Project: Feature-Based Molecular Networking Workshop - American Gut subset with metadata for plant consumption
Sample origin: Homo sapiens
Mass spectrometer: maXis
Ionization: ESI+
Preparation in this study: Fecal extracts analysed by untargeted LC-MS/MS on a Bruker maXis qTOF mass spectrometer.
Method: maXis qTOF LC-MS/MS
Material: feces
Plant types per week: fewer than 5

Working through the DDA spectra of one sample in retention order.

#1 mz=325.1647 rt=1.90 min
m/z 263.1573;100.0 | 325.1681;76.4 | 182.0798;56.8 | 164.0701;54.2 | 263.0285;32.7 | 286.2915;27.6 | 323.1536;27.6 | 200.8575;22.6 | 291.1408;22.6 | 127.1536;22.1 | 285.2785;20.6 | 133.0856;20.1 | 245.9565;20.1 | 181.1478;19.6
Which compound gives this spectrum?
Unknown.

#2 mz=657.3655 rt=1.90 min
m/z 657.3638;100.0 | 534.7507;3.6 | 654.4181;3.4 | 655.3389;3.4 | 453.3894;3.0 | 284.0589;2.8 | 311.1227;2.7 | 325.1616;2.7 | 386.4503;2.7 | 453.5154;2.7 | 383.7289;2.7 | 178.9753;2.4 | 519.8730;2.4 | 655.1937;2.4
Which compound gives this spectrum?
No confident match or formula.

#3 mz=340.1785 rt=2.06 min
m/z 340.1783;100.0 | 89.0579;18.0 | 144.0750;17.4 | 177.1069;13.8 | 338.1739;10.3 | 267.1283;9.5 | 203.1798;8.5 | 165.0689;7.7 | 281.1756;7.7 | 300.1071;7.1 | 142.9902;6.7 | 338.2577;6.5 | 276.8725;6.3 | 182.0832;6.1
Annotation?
No confident match or formula.

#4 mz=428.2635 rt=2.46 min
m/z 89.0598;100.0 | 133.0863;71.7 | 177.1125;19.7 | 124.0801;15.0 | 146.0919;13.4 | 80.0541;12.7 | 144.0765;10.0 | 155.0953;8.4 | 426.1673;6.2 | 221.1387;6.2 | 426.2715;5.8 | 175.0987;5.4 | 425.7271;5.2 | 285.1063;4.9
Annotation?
Composition C22H38NO7+; not identified further. Estimated probability 0.91.
Peak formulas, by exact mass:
221.1387 = C10H21O5+
177.1125 = C8H17O4+
133.0863 = C6H13O3+
89.0598 = C4H9O2+

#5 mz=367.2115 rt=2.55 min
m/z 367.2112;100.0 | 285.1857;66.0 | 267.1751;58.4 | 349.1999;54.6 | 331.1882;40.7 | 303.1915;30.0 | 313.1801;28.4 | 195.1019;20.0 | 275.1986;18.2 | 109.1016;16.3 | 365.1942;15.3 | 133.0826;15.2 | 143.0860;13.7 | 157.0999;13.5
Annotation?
Composition C20H31O6+; not identified further. Estimated probability 0.98.
Peak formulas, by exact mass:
367.2112 = C20H31O6+ (precursor)
349.1999 = C20H29O5+ loss of H2O
313.1801 = C20H25O3+ loss of 3 H2O
285.1857 = C19H25O2+ loss of CH6O4
267.1751 = C19H23O+
195.1019 = C11H15O3+
143.0860 = C11H11+
109.1016 = C8H13+

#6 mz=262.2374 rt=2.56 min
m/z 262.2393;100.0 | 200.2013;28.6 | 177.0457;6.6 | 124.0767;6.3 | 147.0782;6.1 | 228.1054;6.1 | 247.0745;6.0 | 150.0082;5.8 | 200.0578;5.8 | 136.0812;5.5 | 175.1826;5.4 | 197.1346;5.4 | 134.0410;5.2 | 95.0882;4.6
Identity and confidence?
Unknown.

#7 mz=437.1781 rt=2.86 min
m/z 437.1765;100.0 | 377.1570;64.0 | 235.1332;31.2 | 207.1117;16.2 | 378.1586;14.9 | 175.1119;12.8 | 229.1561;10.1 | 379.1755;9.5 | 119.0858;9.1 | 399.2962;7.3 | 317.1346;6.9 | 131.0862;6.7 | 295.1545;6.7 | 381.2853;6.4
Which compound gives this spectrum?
C20H30NaO9+; most likely C20H30O9 as [M+Na]+. No structure assigned. Class: Carboxylic acids and derivatives. Estimated probability 0.90.
Candidates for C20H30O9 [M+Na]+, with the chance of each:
C=C(CCOC(C)=O)CC1CC(OC(C)=O)C(OC(C)=O)C(CCOC(C)=O)O1 (0.11)
CC(=O)OC(C)CC(CC(CC1CC2CC(CC(=O)O2)O1)OC(C)=O)OC(C)=O (in silico) (0.09)
CC(=O)OC(C)CC(CC(CC1CC(OC(C)=O)C=CO1)OC(C)=O)OC(C)=O (in silico) (0.05)
C=CC(CC(COC(C)=O)OC(C)=O)OC(C=C)CC(COC(C)=O)OC(C)=O (0.04)
not listed (0.71)
Peak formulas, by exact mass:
437.1765 = C20H30NaO9+ (precursor)
379.1755 = C20H27O7+ loss of H3NaO2
377.1570 = C18H26NaO7+ loss of C2H4O2
295.1545 = C16H23O5+
235.1332 = C14H19O3+
229.1561 = C14H22NaO+
175.1119 = C12H15O+
131.0862 = C10H11+
119.0858 = C9H11+

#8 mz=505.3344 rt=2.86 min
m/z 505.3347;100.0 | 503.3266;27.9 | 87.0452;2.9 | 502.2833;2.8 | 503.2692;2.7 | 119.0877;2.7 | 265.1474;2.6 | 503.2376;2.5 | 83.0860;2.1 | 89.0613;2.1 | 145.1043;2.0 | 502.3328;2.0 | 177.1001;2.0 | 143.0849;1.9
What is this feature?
Not annotated.

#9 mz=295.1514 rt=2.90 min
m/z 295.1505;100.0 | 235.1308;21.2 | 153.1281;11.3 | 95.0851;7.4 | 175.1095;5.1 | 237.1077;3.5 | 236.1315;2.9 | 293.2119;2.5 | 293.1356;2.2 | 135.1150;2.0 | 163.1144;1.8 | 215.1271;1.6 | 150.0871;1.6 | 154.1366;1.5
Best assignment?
C14H24NaO5+; most likely C14H24O5 as [M+Na]+. No structure assigned. Estimated probability 0.91.
Candidates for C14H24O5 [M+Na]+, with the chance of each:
CC(=O)OC1CC(C(C)(C)O)C(OC(C)=O)CC1C (0.32)
CC(=O)OCC(C)C1OCC(OC(C)=O)C(C)C1C (0.05)
CCC1(C(C)C)OC(OC(C)=O)C(OC(C)=O)C1C (0.05)
[(3R,4S)-2-acetyloxy-4,5,5-triethyloxolan-3-yl] acetate, CCC1C(OC(C)=O)C(OC(C)=O)OC1(CC)CC (0.04)
not listed (0.54)
Peak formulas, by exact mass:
295.1505 = C14H24NaO5+ (precursor)
235.1308 = C12H20NaO3+ loss of C2H4O2
215.1271 = C11H19O4+ loss of C3H5NaO
175.1095 = C10H16NaO+
153.1281 = C10H17O+
95.0851 = C7H11+

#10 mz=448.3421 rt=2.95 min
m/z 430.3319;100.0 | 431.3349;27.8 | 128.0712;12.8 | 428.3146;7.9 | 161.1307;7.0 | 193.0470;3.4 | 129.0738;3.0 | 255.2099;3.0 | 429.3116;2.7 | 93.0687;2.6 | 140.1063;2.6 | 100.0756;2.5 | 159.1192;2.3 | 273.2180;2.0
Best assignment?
Composition C27H46NO4+; not identified further. Class: Steroids and steroid derivatives. Estimated probability 1.00.
Peak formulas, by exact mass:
430.3319 = C27H44NO3+ loss of H2O
128.0712 = C6H10NO2+

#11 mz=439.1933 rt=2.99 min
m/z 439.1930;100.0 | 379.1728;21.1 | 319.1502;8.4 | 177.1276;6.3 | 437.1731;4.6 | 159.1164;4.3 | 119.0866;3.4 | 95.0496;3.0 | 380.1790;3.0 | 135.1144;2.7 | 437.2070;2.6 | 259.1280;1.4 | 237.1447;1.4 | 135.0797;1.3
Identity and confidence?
C20H32NaO9+; most likely C20H32O9 as [M+Na]+. No structure assigned. Class: Carboxylic acids and derivatives. Estimated probability 0.95.
Candidates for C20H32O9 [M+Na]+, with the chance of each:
CCCCC(OC(C)=O)C(OC(C)=O)C(OC(C)=O)C(CCCC=O)OC(C)=O (0.08)
CC(=O)OC(C)CC(CC(CC1CC(OC(C)=O)CCO1)OC(C)=O)OC(C)=O (0.07)
not listed (0.85)
Peak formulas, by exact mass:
439.1930 = C20H32NaO9+ (precursor)
379.1728 = C18H28NaO7+ loss of C2H4O2
177.1276 = C12H17O+
159.1164 = C12H15+
135.0797 = C9H11O+
95.0496 = C6H7O+

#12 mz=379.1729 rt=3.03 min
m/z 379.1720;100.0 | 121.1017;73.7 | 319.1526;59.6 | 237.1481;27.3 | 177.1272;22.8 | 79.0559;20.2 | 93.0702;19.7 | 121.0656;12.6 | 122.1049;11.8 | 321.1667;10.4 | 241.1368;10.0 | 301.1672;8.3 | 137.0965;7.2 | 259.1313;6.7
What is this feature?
C18H28NaO7+; most likely C18H28O7 as [M+Na]+. No structure assigned. Class: Carboxylic acids and derivatives. Estimated probability 0.95.
Peak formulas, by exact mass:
379.1720 = C18H28NaO7+ (precursor)
321.1667 = C16H26NaO5+ loss of C2H2O2
319.1526 = C16H24NaO5+ loss of C2H4O2
259.1313 = C14H20NaO3+
237.1481 = C14H21O3+
177.1272 = C12H17O+
137.0965 = C9H13O+
121.1017 = C9H13+
121.0656 = C8H9O+
93.0702 = C7H9+
